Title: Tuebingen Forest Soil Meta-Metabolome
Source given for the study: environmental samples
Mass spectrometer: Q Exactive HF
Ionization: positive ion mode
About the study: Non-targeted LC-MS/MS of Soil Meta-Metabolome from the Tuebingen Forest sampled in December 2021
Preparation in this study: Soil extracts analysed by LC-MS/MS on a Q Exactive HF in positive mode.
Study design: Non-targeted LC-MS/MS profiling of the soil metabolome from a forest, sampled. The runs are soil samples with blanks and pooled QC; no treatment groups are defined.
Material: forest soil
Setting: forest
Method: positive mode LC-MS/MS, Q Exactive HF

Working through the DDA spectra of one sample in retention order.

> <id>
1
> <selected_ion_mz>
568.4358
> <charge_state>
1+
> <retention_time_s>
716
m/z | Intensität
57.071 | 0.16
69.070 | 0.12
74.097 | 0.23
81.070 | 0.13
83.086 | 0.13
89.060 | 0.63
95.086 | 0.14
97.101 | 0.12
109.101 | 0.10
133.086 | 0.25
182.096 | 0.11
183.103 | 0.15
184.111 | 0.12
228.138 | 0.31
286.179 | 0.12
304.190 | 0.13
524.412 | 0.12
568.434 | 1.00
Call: Ion formula C36H58NO4+; adduct and structure open.
Peak formulas, by exact mass: m/z 568.434 precursor | m/z 524.412 C34H54NO3+ | m/z 304.190 C18H26NO3+ | m/z 228.138 C15H18NO+ | m/z 183.103 C13H13N+• | m/z 182.096 C13H12N+ | m/z 109.101 C8H13+ | m/z 97.101 C7H13+ | m/z 95.086 C7H11+ | m/z 83.086 C6H11+ | m/z 81.070 C6H9+ | m/z 74.097 C4H12N+ | m/z 69.070 C5H9+ | m/z 57.071 C4H9+

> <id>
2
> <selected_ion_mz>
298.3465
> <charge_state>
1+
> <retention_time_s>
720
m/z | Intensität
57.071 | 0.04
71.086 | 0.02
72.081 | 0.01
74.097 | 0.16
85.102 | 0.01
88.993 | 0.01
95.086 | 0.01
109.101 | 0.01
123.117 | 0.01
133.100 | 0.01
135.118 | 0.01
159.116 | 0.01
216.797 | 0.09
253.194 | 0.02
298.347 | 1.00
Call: Ion formula C20H44N+; adduct and structure open. Class: Organonitrogen compounds.
Peak formulas, by exact mass: m/z 298.347 precursor | m/z 85.102 C6H13+ | m/z 74.097 C4H12N+ | m/z 72.081 C4H10N+ | m/z 71.086 C5H11+ | m/z 57.071 C4H9+

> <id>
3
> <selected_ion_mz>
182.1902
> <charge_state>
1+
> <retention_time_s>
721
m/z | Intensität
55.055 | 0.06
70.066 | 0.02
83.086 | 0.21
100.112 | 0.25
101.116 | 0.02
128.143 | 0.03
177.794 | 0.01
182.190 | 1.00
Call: Ion formula C12H24N+; adduct and structure open. Class: Organonitrogen compounds.
Peak formulas, by exact mass: m/z 182.190 precursor | m/z 128.143 C8H18N+ | m/z 100.112 C6H14N+ | m/z 83.086 C6H11+ | m/z 70.066 C4H8N+ | m/z 55.055 C4H7+

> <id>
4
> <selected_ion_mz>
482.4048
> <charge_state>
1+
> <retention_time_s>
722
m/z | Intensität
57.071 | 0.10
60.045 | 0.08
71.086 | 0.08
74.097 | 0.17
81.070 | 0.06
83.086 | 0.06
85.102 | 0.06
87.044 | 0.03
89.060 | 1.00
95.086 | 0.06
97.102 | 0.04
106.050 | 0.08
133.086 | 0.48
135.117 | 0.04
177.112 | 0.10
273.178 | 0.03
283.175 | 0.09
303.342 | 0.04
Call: Ion C25H56NO7+, likely [M+NH4]+ of C25H52O7; structure open. Class: Organooxygen compounds.
Possible structures for C25H52O7 [M+NH4]+ (probability): CCCCCCCCCCCCCOCCOCCOCCOCCOCCOCCO (0.21) | CCCCCCCCCCCC(C)OCCOCCOCCOCCOCCOCCO (in silico) (0.12) | CC(C)CCCCCCCCCCOCCOCCOCCOCCOCCOCCO (0.03) | none of these (0.64)
Peak formulas, by exact mass: m/z 283.175 C12H27O7+ | m/z 97.102 C7H13+ | m/z 95.086 C7H11+ | m/z 85.102 C6H13+ | m/z 83.086 C6H11+ | m/z 81.070 C6H9+ | m/z 71.086 C5H11+ | m/z 57.071 C4H9+

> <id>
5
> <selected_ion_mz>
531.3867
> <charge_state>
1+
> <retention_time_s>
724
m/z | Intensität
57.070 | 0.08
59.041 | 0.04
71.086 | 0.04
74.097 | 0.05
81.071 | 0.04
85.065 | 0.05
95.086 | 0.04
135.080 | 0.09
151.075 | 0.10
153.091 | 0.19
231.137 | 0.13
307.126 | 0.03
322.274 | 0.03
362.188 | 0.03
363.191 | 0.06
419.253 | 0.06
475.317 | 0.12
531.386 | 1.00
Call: Ion C27H56NaO8+, likely [M+Na]+ of C27H56O8; structure open. Another ion of the same compound would help confirm this.
Peak formulas, by exact mass: m/z 531.386 precursor | m/z 231.137 C15H19O2+ | m/z 153.091 C9H13O2+ | m/z 151.075 C9H11O2+ | m/z 135.080 C9H11O+ | m/z 95.086 C7H11+ | m/z 85.065 C5H9O+ | m/z 81.071 C6H9+ | m/z 71.086 C5H11+ | m/z 57.070 C4H9+

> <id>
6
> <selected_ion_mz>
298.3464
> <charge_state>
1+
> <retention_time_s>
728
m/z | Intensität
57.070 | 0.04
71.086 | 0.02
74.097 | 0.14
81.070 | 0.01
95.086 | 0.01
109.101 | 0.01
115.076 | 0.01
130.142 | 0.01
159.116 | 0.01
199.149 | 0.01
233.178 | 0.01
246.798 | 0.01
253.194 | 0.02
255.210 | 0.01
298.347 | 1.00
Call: Ion formula C20H44N+; adduct and structure open.
Peak formulas, by exact mass: m/z 298.347 precursor | m/z 74.097 C4H12N+ | m/z 71.086 C5H11+ | m/z 57.070 C4H9+

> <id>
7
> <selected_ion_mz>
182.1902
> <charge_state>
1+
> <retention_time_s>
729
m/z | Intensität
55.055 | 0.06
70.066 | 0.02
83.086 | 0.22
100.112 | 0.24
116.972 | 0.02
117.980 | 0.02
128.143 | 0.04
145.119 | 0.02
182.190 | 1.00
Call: Ion formula C12H24N+; adduct and structure open. Class: Organonitrogen compounds.
Peak formulas, by exact mass: m/z 182.190 precursor | m/z 128.143 C8H18N+ | m/z 100.112 C6H14N+ | m/z 83.086 C6H11+ | m/z 70.066 C4H8N+ | m/z 55.055 C4H7+

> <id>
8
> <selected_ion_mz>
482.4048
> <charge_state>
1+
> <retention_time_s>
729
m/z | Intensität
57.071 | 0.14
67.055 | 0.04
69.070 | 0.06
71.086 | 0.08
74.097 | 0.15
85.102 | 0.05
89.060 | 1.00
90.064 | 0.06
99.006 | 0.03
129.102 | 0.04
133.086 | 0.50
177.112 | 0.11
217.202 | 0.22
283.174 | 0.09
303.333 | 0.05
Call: Ion C25H56NO7+, likely [M+NH4]+ of C25H52O7; structure open. Class: Organooxygen compounds.
Possible structures for C25H52O7 [M+NH4]+ (probability): CCCCCCCCCCCCCOCCOCCOCCOCCOCCOCCO (0.21) | CCCCCCCCCCCC(C)OCCOCCOCCOCCOCCOCCO (in silico) (0.12) | CC(C)CCCCCCCCCCOCCOCCOCCOCCOCCOCCO (0.03) | none of these (0.64)
Peak formulas, by exact mass: m/z 283.174 C12H27O7+ | m/z 85.102 C6H13+ | m/z 71.086 C5H11+ | m/z 69.070 C5H9+ | m/z 57.071 C4H9+

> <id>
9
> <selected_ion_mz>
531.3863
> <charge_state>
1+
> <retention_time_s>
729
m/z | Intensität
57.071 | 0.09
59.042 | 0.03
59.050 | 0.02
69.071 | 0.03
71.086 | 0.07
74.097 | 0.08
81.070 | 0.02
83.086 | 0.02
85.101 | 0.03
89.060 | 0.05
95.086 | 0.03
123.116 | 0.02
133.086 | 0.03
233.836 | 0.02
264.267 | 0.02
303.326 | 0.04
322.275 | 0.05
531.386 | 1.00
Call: Ion C27H56NaO8+, likely [M+Na]+ of C27H56O8; structure open. Class: Organooxygen compounds. Another ion of the same compound would help confirm this.
Peak formulas, by exact mass: m/z 531.386 precursor | m/z 95.086 C7H11+ | m/z 85.101 C6H13+ | m/z 83.086 C6H11+ | m/z 81.070 C6H9+ | m/z 71.086 C5H11+ | m/z 69.071 C5H9+ | m/z 59.050 C3H7O+ | m/z 57.071 C4H9+

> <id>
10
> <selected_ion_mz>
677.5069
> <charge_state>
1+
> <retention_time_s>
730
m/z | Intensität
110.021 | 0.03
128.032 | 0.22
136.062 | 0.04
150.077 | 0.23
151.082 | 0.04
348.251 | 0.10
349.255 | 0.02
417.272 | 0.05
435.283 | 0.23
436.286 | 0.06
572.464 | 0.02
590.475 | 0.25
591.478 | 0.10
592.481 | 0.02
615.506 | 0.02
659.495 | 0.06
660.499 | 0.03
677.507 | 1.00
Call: Ion C37H70N2NaO7+, likely [M+Na]+ of C37H70N2O7; structure open. Class: Carboxylic acids and derivatives.
Possible structures for C37H70N2O7 [M+Na]+ (probability): CC(C)CCCCCCCCCCCC(=O)OC(CCCCCCCCCCCC(C)C)CC(=O)NCC(=O)NC(CO)C(=O)O (0.48) | NAGlySer 15:0/17:0, CCCCCCCCCCCCCCC(=O)OC(CCCCCCCC)CCCCCCCC(=O)NCC(=O)NC(CO)C(=O)O (0.07) | CCCC(C)CCCCCCCCCC(CC(=O)NCC(=O)NC(CO)C(=O)O)OC(=O)CCCCCCCCCCCC(C)C (0.05) | none of these (0.40)
Peak formulas, by exact mass: m/z 677.507 precursor | m/z 615.506 C36H68N2NaO4+ | m/z 590.475 C34H65NNaO5+ | m/z 572.464 C34H63NNaO4+ | m/z 435.283 C22H40N2NaO5+ | m/z 417.272 C22H38N2NaO4+ | m/z 348.251 C19H35NNaO3+ | m/z 128.032 C3H7NNaO3+ | m/z 110.021 C3H5NNaO2+

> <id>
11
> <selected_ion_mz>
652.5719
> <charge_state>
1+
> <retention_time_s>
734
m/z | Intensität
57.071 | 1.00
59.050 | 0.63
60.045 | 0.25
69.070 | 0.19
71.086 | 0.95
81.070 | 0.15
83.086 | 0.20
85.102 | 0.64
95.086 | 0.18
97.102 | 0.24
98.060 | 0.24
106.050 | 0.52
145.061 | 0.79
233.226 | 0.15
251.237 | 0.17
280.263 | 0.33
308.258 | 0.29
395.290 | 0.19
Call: Ion formula C36H78NO8+; adduct and structure open. Class: Organooxygen compounds.
Peak formulas, by exact mass: m/z 308.258 C19H34NO2+ | m/z 280.263 C18H34NO+ | m/z 251.237 C17H31O+ | m/z 233.226 C17H29+ | m/z 97.102 C7H13+ | m/z 95.086 C7H11+ | m/z 85.102 C6H13+ | m/z 83.086 C6H11+ | m/z 81.070 C6H9+ | m/z 71.086 C5H11+ | m/z 69.070 C5H9+ | m/z 59.050 C3H7O+ | m/z 57.071 C4H9+

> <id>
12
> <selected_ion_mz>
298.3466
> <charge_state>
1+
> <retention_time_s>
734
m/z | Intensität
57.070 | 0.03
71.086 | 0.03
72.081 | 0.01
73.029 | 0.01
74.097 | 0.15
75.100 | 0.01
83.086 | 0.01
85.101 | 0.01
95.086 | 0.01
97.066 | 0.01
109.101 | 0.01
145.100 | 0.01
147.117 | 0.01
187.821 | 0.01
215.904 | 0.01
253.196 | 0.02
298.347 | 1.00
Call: Ion formula C20H44N+; adduct and structure open.
Peak formulas, by exact mass: m/z 298.347 precursor | m/z 85.101 C6H13+ | m/z 83.086 C6H11+ | m/z 74.097 C4H12N+ | m/z 72.081 C4H10N+ | m/z 71.086 C5H11+ | m/z 57.070 C4H9+

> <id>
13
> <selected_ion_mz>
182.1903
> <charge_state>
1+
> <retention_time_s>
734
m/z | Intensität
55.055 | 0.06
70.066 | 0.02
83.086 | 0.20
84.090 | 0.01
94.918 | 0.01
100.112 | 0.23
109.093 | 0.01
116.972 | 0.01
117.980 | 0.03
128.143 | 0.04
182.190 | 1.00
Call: Ion formula C12H24N+; adduct and structure open. Class: Organonitrogen compounds.
Peak formulas, by exact mass: m/z 182.190 precursor | m/z 128.143 C8H18N+ | m/z 100.112 C6H14N+ | m/z 83.086 C6H11+ | m/z 70.066 C4H8N+ | m/z 55.055 C4H7+

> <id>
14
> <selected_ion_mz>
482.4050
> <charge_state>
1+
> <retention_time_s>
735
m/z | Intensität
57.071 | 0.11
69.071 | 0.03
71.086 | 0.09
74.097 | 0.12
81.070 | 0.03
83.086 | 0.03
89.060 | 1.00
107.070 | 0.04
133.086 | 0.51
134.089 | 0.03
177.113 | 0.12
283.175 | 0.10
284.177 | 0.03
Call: Ion C25H56NO7+, likely [M+NH4]+ of C25H52O7; structure open.
Possible structures for C25H52O7 [M+NH4]+ (probability): CCCCCCCCCCCCCOCCOCCOCCOCCOCCOCCO (0.21) | CCCCCCCCCCCC(C)OCCOCCOCCOCCOCCOCCO (in silico) (0.12) | CC(C)CCCCCCCCCCOCCOCCOCCOCCOCCOCCO (0.03) | none of these (0.64)
Peak formulas, by exact mass: m/z 283.175 C12H27O7+ | m/z 71.086 C5H11+ | m/z 57.071 C4H9+

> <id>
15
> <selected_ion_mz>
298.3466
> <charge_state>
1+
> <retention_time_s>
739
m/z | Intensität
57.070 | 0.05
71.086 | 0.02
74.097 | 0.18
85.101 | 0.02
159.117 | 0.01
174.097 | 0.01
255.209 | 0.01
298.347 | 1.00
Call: Ion formula C20H44N+; adduct and structure open.
Peak formulas, by exact mass: m/z 298.347 precursor | m/z 85.101 C6H13+ | m/z 74.097 C4H12N+ | m/z 71.086 C5H11+ | m/z 57.070 C4H9+

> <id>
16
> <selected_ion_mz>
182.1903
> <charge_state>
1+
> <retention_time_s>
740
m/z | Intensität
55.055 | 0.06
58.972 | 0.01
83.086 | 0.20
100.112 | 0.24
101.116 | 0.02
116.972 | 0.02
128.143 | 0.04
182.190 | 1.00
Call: Ion formula C12H24N+; adduct and structure open.
Peak formulas, by exact mass: m/z 182.190 precursor | m/z 128.143 C8H18N+ | m/z 100.112 C6H14N+ | m/z 83.086 C6H11+ | m/z 55.055 C4H7+

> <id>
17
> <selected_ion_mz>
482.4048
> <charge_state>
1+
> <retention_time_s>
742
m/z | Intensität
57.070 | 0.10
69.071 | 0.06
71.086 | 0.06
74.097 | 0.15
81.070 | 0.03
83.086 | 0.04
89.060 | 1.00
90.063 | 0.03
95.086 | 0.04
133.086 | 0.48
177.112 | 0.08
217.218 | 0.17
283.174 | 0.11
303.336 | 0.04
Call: Ion C25H56NO7+, likely [M+NH4]+ of C25H52O7; structure open.
Possible structures for C25H52O7 [M+NH4]+ (probability): CCCCCCCCCCCCCOCCOCCOCCOCCOCCOCCO (0.21) | CCCCCCCCCCCC(C)OCCOCCOCCOCCOCCOCCO (in silico) (0.12) | CC(C)CCCCCCCCCCOCCOCCOCCOCCOCCOCCO (0.03) | none of these (0.64)
Peak formulas, by exact mass: m/z 71.086 C5H11+ | m/z 69.071 C5H9+ | m/z 57.070 C4H9+

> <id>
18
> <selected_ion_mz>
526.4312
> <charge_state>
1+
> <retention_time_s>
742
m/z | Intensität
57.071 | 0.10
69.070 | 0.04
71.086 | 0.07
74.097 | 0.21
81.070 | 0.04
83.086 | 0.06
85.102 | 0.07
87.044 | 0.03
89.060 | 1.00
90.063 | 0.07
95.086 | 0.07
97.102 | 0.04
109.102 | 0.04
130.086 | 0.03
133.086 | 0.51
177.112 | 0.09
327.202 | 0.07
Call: Ion formula C27H60NO8+; adduct and structure open. Class: Organooxygen compounds.
Peak formulas, by exact mass: m/z 327.202 C14H31O8+ | m/z 95.086 C7H11+ | m/z 85.102 C6H13+ | m/z 83.086 C6H11+ | m/z 81.070 C6H9+ | m/z 71.086 C5H11+ | m/z 57.071 C4H9+

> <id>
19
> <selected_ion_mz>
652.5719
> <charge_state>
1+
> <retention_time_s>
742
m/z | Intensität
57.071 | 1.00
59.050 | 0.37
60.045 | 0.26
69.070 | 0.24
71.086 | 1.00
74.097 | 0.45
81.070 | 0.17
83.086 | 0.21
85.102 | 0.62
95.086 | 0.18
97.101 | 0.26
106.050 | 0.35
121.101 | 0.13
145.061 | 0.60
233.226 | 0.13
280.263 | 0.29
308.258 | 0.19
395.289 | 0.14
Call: Ion formula C36H78NO8+; adduct and structure open. Class: Organooxygen compounds.
Peak formulas, by exact mass: m/z 308.258 C19H34NO2+ | m/z 280.263 C18H34NO+ | m/z 233.226 C17H29+ | m/z 97.101 C7H13+ | m/z 95.086 C7H11+ | m/z 85.102 C6H13+ | m/z 83.086 C6H11+ | m/z 81.070 C6H9+ | m/z 71.086 C5H11+ | m/z 69.070 C5H9+ | m/z 59.050 C3H7O+ | m/z 57.071 C4H9+

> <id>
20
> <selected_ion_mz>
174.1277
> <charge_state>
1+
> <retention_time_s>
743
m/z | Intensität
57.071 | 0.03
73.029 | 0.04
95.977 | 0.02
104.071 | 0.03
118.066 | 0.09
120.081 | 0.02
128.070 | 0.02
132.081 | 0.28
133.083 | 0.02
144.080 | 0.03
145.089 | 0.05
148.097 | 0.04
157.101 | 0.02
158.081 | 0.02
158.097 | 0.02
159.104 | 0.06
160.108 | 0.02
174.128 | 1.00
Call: Ion C12H16N+, likely [M+H]+ of C12H15N; structure open.
Possible structures for C12H15N [M+H]+ (probability): 2,2,4-Trimethyl-1,2-dihydroquinoline, CC1=CC(C)(C)Nc2ccccc21 (0.43) | none of these (0.57)
Peak formulas, by exact mass: m/z 174.128 precursor | m/z 159.104 C11H13N+• | m/z 158.097 C11H12N+ | m/z 157.101 C12H13+ | m/z 144.080 C10H10N+ | m/z 132.081 C9H10N+ | m/z 120.081 C8H10N+ | m/z 118.066 C8H8N+ | m/z 57.071 C4H9+

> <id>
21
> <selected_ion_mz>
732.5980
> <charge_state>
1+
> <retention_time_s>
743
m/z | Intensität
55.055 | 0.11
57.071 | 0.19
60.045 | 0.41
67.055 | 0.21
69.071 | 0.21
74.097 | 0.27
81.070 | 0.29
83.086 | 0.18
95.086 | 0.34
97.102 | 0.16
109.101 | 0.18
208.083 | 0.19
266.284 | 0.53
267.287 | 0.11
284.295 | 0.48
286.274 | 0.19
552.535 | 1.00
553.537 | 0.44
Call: Lipid HexCer 35:0;O3 (C41H81NO9, [M+H]+); chains and positions are not fixed.
Peak formulas, by exact mass: m/z 552.535 C35H70NO3+ | m/z 286.274 C17H36NO2+ | m/z 284.295 C18H38NO+ | m/z 266.284 C18H36N+ | m/z 109.101 C8H13+ | m/z 97.102 C7H13+ | m/z 95.086 C7H11+ | m/z 83.086 C6H11+ | m/z 81.070 C6H9+ | m/z 74.097 C4H12N+ | m/z 69.071 C5H9+ | m/z 67.055 C5H7+ | m/z 60.045 C2H6NO+ | m/z 57.071 C4H9+ | m/z 55.055 C4H7+

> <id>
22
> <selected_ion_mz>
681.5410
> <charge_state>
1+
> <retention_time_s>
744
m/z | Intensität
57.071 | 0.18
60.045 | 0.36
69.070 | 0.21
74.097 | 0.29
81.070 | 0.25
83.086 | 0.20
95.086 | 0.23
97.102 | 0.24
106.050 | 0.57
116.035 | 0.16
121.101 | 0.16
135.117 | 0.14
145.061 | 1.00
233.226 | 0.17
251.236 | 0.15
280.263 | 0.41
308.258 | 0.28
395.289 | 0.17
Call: Ion C39H73N2O7+, likely [M+H]+ of C39H72N2O7; structure open. Class: Carboxylic acids and derivatives.
Possible structures for C39H72N2O7 [M+H]+ (probability): CCCCCCCC=CCCCCCCCC(=O)OC(CCCCCCCC)CCCCCCCC(=O)NCC(=O)NC(CO)C(=O)O (0.44) | none of these (0.56)
Peak formulas, by exact mass: m/z 308.258 C19H34NO2+ | m/z 280.263 C18H34NO+ | m/z 251.236 C17H31O+ | m/z 233.226 C17H29+ | m/z 145.061 C5H9N2O3+ | m/z 116.035 C4H6NO3+ | m/z 106.050 C3H8NO3+ | m/z 97.102 C7H13+ | m/z 95.086 C7H11+ | m/z 83.086 C6H11+ | m/z 81.070 C6H9+ | m/z 74.097 C4H12N+ | m/z 69.070 C5H9+ | m/z 60.045 C2H6NO+ | m/z 57.071 C4H9+

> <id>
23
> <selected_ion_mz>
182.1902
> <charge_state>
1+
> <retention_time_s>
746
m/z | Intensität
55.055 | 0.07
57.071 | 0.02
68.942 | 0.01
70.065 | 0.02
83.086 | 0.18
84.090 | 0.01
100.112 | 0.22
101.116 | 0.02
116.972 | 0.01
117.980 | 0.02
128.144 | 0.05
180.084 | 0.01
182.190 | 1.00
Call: Ion formula C12H24N+; adduct and structure open. Class: Organonitrogen compounds.
Peak formulas, by exact mass: m/z 182.190 precursor | m/z 128.144 C8H18N+ | m/z 100.112 C6H14N+ | m/z 83.086 C6H11+ | m/z 70.065 C4H8N+ | m/z 57.071 C4H9+ | m/z 55.055 C4H7+

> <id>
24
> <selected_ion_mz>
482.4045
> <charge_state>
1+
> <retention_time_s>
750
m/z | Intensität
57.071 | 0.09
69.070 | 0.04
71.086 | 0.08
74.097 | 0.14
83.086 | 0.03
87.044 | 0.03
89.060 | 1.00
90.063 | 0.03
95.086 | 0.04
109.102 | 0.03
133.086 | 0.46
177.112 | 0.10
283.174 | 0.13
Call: Ion C25H56NO7+, likely [M+NH4]+ of C25H52O7; structure open. Class: Organooxygen compounds.
Possible structures for C25H52O7 [M+NH4]+ (probability): CCCCCCCCCCCCCOCCOCCOCCOCCOCCOCCO (0.21) | CCCCCCCCCCCC(C)OCCOCCOCCOCCOCCOCCO (in silico) (0.12) | CC(C)CCCCCCCCCCOCCOCCOCCOCCOCCOCCO (0.03) | none of these (0.64)
Peak formulas, by exact mass: m/z 283.174 C12H27O7+ | m/z 71.086 C5H11+ | m/z 57.071 C4H9+

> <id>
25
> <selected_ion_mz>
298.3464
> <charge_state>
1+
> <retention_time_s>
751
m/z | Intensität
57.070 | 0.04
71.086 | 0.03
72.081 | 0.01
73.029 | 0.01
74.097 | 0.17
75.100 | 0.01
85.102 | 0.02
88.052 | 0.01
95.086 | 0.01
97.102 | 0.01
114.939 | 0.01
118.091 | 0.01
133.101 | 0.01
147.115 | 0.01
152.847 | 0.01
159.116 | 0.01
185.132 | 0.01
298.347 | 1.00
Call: Ion formula C20H44N+; adduct and structure open. Class: Organonitrogen compounds.
Peak formulas, by exact mass: m/z 298.347 precursor | m/z 97.102 C7H13+ | m/z 85.102 C6H13+ | m/z 74.097 C4H12N+ | m/z 72.081 C4H10N+ | m/z 71.086 C5H11+ | m/z 57.070 C4H9+

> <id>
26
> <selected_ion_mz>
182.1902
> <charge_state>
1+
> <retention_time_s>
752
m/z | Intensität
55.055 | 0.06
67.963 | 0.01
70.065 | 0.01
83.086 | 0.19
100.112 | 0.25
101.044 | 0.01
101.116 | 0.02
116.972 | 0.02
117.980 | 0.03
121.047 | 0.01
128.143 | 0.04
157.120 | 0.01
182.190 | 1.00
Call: Ion formula C12H24N+; adduct and structure open. Class: Organonitrogen compounds.
Peak formulas, by exact mass: m/z 182.190 precursor | m/z 128.143 C8H18N+ | m/z 100.112 C6H14N+ | m/z 83.086 C6H11+ | m/z 70.065 C4H8N+ | m/z 55.055 C4H7+

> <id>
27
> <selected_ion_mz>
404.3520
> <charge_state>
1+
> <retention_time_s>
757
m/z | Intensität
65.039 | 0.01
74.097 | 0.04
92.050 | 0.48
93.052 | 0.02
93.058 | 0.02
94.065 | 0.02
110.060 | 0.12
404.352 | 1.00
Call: Ion formula C26H46NO2+; adduct and structure open. Class: Pyridines and derivatives.
Peak formulas, by exact mass: m/z 404.352 precursor | m/z 110.060 C6H8NO+ | m/z 94.065 C6H8N+ | m/z 92.050 C6H6N+ | m/z 74.097 C4H12N+

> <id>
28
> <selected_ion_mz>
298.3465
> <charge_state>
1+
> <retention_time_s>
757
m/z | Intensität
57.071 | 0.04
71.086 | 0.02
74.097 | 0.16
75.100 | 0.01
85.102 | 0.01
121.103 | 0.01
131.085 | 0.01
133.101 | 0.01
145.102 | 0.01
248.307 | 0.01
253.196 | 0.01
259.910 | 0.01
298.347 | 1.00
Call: Ion formula C20H44N+; adduct and structure open. Class: Organonitrogen compounds.
Peak formulas, by exact mass: m/z 298.347 precursor | m/z 85.102 C6H13+ | m/z 74.097 C4H12N+ | m/z 71.086 C5H11+ | m/z 57.071 C4H9+

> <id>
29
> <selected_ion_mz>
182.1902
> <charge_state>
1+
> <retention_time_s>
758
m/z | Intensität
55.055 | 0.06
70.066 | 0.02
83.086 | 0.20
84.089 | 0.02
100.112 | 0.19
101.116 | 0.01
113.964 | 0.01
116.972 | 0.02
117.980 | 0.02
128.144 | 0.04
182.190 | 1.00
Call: Ion formula C12H24N+; adduct and structure open. Class: Organonitrogen compounds.
Peak formulas, by exact mass: m/z 182.190 precursor | m/z 128.144 C8H18N+ | m/z 100.112 C6H14N+ | m/z 83.086 C6H11+ | m/z 70.066 C4H8N+ | m/z 55.055 C4H7+
